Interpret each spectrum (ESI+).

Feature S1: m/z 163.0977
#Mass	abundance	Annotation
54.0345	100	C3H4N+
81.0452	55	C4H5N2+
82.0532	9
95.0607	4
122.0714	47	C6H8N3+
123.0791	6
136.0873	8	C7H10N3+
140.0816	14
163.0977	33	C8H11N4+ (precursor)
Result: Composition C8H11N4+; not identified further. Observed at 6.5 min.

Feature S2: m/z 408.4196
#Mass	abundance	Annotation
55.0549	28	C4H7+
57.0704	19	C4H9+
69.0704	50	C5H9+
71.0860	9	C5H11+
83.0858	20	C6H11+
85.1012	8	C6H13+
97.1015	8	C7H13+
408.4189	100	C27H54NO+ (precursor)
Result: Composition C27H54NO+; not identified further. Observed at 6.6 min.

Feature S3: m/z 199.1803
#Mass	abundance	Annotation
72.0450	4
74.0969	100	C4H12N+
83.0860	5	C6H11+
100.0760	33	C5H10NO+
171.0918	6
199.1805	29	C11H23N2O+ (precursor)
Result: Ion C11H23N2O+, likely [M+H]+ of C11H22N2O; structure open. Likely class: Organic carbonic acids and derivatives. Observed at 6.4 min.
Ranked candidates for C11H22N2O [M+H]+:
  3-cyclohexyl-1,1-diethylurea, CCN(CC)C(=O)NC1CCCCC1 20%
  not listed 80%

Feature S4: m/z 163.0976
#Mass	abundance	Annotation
54.0345	100	C3H4N+
81.0452	62	C4H5N2+
82.0530	9
95.0604	6	C5H7N2+
98.0713	5	C4H8N3+
122.0713	48	C6H8N3+
123.0792	7
136.0868	8	C7H10N3+
140.0817	13
163.0976	33	C8H11N4+ (precursor)
Result: Composition C8H11N4+; not identified further. Observed at 6.7 min.

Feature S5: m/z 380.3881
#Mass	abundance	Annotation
53.0695	2
55.0548	5	C4H7+
57.0704	17	C4H9+
69.0702	7	C5H9+
71.0860	11	C5H11+
72.0449	13	C3H6NO+
83.0859	2	C6H11+
85.1013	4	C6H13+
90.9610	2
130.9752	2
156.1736	3
184.1691	17	C11H22NO+
222.0621	4
222.0846	5
264.1675	2
277.3082	2
380.3879	100	C25H50NO+ (precursor)
Result: Composition C25H50NO+; not identified further. Observed at 6.7 min.

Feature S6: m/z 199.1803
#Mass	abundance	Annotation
72.0449	6	C3H6NO+
74.0969	100	C4H12N+
83.0861	6	C6H11+
100.0760	24	C5H10NO+
199.1807	23	C11H23N2O+ (precursor)
Result: Ion C11H23N2O+, likely [M+H]+ of C11H22N2O; structure open. Likely class: Organic carbonic acids and derivatives. Observed at 6.5 min.
Ranked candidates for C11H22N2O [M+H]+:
  3-cyclohexyl-1,1-diethylurea, CCN(CC)C(=O)NC1CCCCC1 20%
  not listed 80%

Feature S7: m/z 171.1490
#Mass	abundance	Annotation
55.0548	9	C4H7+
72.0449	88	C3H6NO+
83.0860	24	C6H11+
89.0713	98	C3H9N2O+
171.1490	100	C9H19N2O+ (precursor)
Result: Ion C9H19N2O+, likely [M+H]+ of C9H18N2O; structure open. Observed at 6.6 min.
Ranked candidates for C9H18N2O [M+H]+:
  3-Cyclohexyl-1,1-dimethylurea, CN(C)C(=O)NC1CCCCC1 28%
  not listed 72%

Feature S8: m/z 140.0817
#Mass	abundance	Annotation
56.0499	5	C3H6N+
57.0451	7	C2H5N2+
58.0294	23	C2H4NO+
71.0606	5	C3H7N2+
81.0448	4
95.0604	6	C5H7N2+
98.0716	100	C4H8N3+
99.0554	9	C4H7N2O+
116.9717	9
122.0712	58	C6H8N3+
140.0816	31	C6H10N3O+ (precursor)
Result: Ion C6H10N3O+, likely [M+H]+ of C6H9N3O; structure open. Likely class: Organonitrogen compounds. Observed at 6.7 min.
Ranked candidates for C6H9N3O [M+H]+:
  N-(1-methylpyrazol-4-yl)acetamide, CC(=O)Nc1cnn(C)c1 7%
  N-(2-methyl-1H-imidazol-5-yl)acetamide, CC(=O)Nc1cnc(C)[nH]1 6%
  not listed 87%

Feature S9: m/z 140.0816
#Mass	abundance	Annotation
56.0503	3
57.0453	6	C2H5N2+
58.0293	25	C2H4NO+
68.0501	3
71.0611	5	C3H7N2+
95.0606	4	C5H7N2+
98.0715	100	C4H8N3+
99.0554	8	C4H7N2O+
116.9721	10
122.0712	60	C6H8N3+
140.0817	30	C6H10N3O+ (precursor)
Result: Ion C6H10N3O+, likely [M+H]+ of C6H9N3O; structure open. Likely class: Organonitrogen compounds. Observed at 6.8 min.
Ranked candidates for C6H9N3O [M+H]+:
  N-(1-methylpyrazol-4-yl)acetamide, CC(=O)Nc1cnn(C)c1 7%
  N-(2-methyl-1H-imidazol-5-yl)acetamide, CC(=O)Nc1cnc(C)[nH]1 6%
  not listed 87%

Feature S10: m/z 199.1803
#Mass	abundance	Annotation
72.0449	8	C3H6NO+
74.0969	100	C4H12N+
83.0857	6	C6H11+
100.0760	32	C5H10NO+
199.1803	24	C11H23N2O+ (precursor)
Result: Ion C11H23N2O+, likely [M+H]+ of C11H22N2O; structure open. Observed at 6.6 min.
Ranked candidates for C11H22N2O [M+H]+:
  3-cyclohexyl-1,1-diethylurea, CCN(CC)C(=O)NC1CCCCC1 20%
  not listed 80%

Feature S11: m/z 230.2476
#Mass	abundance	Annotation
57.0705	100	C4H9+
71.0861	70	C5H11+
85.1017	35	C6H13+
164.0862	4
230.2477	49	C14H32NO+ (precursor)
Result: Composition C14H32NO+; not identified further. Observed at 6.6 min.

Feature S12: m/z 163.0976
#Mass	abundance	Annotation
54.0344	100	C3H4N+
81.0451	58	C4H5N2+
82.0530	11
95.0606	5	C5H7N2+
98.0712	5	C4H8N3+
122.0713	46	C6H8N3+
123.0789	7
136.0873	10	C7H10N3+
140.0816	17
163.0975	37	C8H11N4+ (precursor)
Result: Composition C8H11N4+; not identified further. Observed at 6.8 min.

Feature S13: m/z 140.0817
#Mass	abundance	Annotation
57.0453	8	C2H5N2+
57.9353	3
58.0294	18	C2H4NO+
71.0607	6	C3H7N2+
95.0605	5	C5H7N2+
98.0715	100	C4H8N3+
99.0554	13	C4H7N2O+
99.0921	3
116.9718	13
122.0713	59	C6H8N3+
140.0818	30	C6H10N3O+ (precursor)
Result: Composition C6H10N3O+; not identified further. Observed at 6.4 min.

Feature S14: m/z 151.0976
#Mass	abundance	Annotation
67.0296	6	C3H3N2+
68.0500	16	C4H6N+
69.0452	9	C3H5N2+
83.0609	8	C4H7N2+
85.0770	5	C4H9N2+
109.0760	10	C6H9N2+
110.0714	48	C5H8N3+
111.0793	100
124.0868	16	C6H10N3+
134.0710	13	C7H8N3+
151.0975	96	C7H11N4+ (precursor)
Result: Composition C7H11N4+; not identified further. Observed at 6.7 min.

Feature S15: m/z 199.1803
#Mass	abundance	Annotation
72.0449	6	C3H6NO+
74.0969	100	C4H12N+
83.0858	5	C6H11+
100.0761	26	C5H10NO+
117.1023	4	C5H13N2O+
199.1803	23	C11H23N2O+ (precursor)
Result: Ion C11H23N2O+, likely [M+H]+ of C11H22N2O; structure open. Likely class: Organic carbonic acids and derivatives. Observed at 6.7 min.
Ranked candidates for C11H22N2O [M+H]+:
  3-cyclohexyl-1,1-diethylurea, CCN(CC)C(=O)NC1CCCCC1 20%
  not listed 80%

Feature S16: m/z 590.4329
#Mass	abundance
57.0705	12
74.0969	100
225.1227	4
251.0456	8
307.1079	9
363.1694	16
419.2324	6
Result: Unassigned. Observed at 6.6 min.

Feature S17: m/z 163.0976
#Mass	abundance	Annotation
54.0345	100	C3H4N+
81.0452	59	C4H5N2+
82.0531	12
95.0604	6	C5H7N2+
98.0713	4	C4H8N3+
122.0713	47	C6H8N3+
123.0788	7
136.0868	9	C7H10N3+
140.0816	14
163.0977	32	C8H11N4+ (precursor)
Result: Composition C8H11N4+; not identified further. Observed at 6.6 min.

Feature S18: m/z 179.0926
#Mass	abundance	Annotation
56.0138	12	C2H2NO+
59.0496	4
68.0498	7	C4H6N+
95.0607	28	C5H7N2+
96.0555	4
97.0397	10	C4H5N2O+
120.0557	4
137.0821	100	C6H9N4+
179.0925	19	C8H11N4O+ (precursor)
Result: Ion C8H11N4O+, likely [M+H]+ of C8H10N4O; structure open. Observed at 6.6 min.

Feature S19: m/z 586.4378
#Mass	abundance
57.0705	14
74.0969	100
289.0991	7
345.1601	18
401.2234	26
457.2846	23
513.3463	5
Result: Not annotated. Observed at 6.5 min.

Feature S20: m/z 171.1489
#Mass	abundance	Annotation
55.0548	12	C4H7+
72.0449	88	C3H6NO+
83.0859	22	C6H11+
89.0713	100	C3H9N2O+
171.1490	92	C9H19N2O+ (precursor)
Result: Ion C9H19N2O+, likely [M+H]+ of C9H18N2O; structure open. Observed at 6.5 min.
Ranked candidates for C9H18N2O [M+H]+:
  3-Cyclohexyl-1,1-dimethylurea, CN(C)C(=O)NC1CCCCC1 28%
  not listed 72%

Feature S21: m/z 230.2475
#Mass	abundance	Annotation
53.0029	4
57.0705	100	C4H9+
69.0703	7	C5H9+
71.0860	82	C5H11+
85.1015	44	C6H13+
202.2565	4
230.2476	77	C14H32NO+ (precursor)
Result: Composition C14H32NO+; not identified further. Observed at 6.7 min.

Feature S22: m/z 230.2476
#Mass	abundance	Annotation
57.0705	100	C4H9+
71.0860	67	C5H11+
85.1016	40	C6H13+
219.1765	17
230.2477	60	C14H32NO+ (precursor)
Result: Composition C14H32NO+; not identified further. Observed at 6.5 min.

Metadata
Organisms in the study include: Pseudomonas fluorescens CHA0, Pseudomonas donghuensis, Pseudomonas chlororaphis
Acquired on: Q Exactive HF
Preparation in this study: Dichloromethane extraction of bacterial cultures; Q Exactive HF LC-MS/MS.
Extract: dichloromethane
Dataset: Soil Pseudomonas - GAC signal identification
Accession: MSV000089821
